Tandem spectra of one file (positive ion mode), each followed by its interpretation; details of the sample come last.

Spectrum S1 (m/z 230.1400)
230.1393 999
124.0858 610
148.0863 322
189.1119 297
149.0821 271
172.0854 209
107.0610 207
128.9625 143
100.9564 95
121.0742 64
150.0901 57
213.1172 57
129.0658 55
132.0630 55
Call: The ion is C12H16N5+. Confidence 1.00. Eluted at 16.4 min.
Fragment ions: m/z 107.0610 C6H7N2+ | m/z 124.0858 C6H10N3+ | m/z 148.0863 C8H10N3+ | m/z 149.0821 C7H9N4+ | m/z 172.0854 C10H10N3+ | m/z 189.1119 C10H13N4+

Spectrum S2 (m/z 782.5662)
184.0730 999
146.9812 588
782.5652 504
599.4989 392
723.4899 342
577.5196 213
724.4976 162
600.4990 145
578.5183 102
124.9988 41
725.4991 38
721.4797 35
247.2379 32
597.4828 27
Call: The ion is C42H82NNaO8P+. Class: Glycerophospholipids. Confidence 0.97. Eluted at 9.8 min.
Fragment ions: m/z 146.9812 C2H5NaO4P+ | m/z 723.4899 C39H73NaO8P+ | m/z 782.5652 precursor

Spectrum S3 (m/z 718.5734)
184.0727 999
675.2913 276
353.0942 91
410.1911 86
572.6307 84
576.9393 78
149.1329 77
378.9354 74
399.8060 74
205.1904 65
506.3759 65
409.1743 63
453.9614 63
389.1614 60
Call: Lipid: PC O-32:1 (C40H80NO7P, [M+H]+). Eluted at 10.1 min.
Fragment ions: m/z 149.1329 C11H17+

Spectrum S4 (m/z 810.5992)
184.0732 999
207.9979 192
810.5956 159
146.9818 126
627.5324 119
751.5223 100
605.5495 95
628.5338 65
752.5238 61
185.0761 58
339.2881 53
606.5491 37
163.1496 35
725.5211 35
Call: The ion is C44H86NNaO8P+. Class: Glycerophospholipids. Confidence 0.95. Eluted at 12.4 min.
Fragment ions: m/z 146.9818 C2H5NaO4P+ | m/z 207.9979 C3H8NNaO6P+ | m/z 751.5223 C41H77NaO8P+ | m/z 752.5238 C40H76NNaO8P+ | m/z 810.5956 precursor

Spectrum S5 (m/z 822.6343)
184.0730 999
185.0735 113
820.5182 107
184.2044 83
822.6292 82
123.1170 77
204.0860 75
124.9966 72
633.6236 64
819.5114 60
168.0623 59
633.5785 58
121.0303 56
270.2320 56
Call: Level 3: PC O-40:5 | C48H88NO7P | [M+H]+. Eluted at 11.8 min.
Fragment ions: m/z 123.1170 C9H15+ | m/z 184.2044 C12H26N+ | m/z 633.5785 C41H77O4+ | m/z 822.6292 precursor

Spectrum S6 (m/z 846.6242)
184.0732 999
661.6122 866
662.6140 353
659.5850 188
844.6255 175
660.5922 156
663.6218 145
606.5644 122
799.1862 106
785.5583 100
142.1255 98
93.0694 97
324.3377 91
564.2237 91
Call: Level 3: PS 40:1 | C46H88NO10P | [M+H]+. Eluted at 12.3 min.
Fragment ions: m/z 93.0694 C7H9+ | m/z 660.5922 C42H78NO4+ | m/z 661.6122 C43H81O4+

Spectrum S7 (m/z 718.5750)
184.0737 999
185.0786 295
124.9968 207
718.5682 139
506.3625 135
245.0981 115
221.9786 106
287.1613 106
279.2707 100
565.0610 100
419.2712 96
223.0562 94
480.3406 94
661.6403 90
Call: [M+H]+ of PC O-32:1, C40H80NO7P (rule-based lipid annotation). Eluted at 10.2 min.
Fragment ions: m/z 480.3406 C24H51NO6P+ | m/z 506.3625 C26H53NO6P+ | m/z 718.5682 precursor

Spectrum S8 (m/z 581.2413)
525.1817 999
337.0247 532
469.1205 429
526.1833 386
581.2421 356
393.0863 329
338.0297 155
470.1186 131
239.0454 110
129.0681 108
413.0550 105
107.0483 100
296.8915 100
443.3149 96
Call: No confident match or formula. Eluted at 9.1 min.

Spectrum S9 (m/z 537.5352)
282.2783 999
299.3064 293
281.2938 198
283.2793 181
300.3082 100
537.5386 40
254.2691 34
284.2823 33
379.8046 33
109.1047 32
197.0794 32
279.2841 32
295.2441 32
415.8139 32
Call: C34H69N2O2+; most likely C34H68N2O2 as [M+H]+. No structure assigned. Class: Fatty Acyls. Confidence 0.95. Eluted at 13.4 min.
Fragment ions: m/z 281.2938 C18H37N2+ | m/z 282.2783 C18H36NO+ | m/z 299.3064 C18H39N2O+ | m/z 537.5386 precursor
Ranked candidates for C34H68N2O2 [M+H]+: N-[2-(hexadecanoylamino)ethyl]hexadecanamide, CCCCCCCCCCCCCCCC(=O)NCCNC(=O)CCCCCCCCCCCCCCC 0.38 | not listed 0.62

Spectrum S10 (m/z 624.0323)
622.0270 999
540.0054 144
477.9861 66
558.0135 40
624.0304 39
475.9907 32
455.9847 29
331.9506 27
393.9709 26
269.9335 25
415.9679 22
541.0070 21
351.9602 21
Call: Not annotated. Eluted at 13.7 min.

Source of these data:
Organism or sample type: Homo sapiens
Mass spectrometer: maXis
Preparation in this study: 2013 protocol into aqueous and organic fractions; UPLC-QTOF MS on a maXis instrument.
Method: organic extract, maXis
Material: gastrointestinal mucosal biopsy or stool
Study: Human dataset
Repository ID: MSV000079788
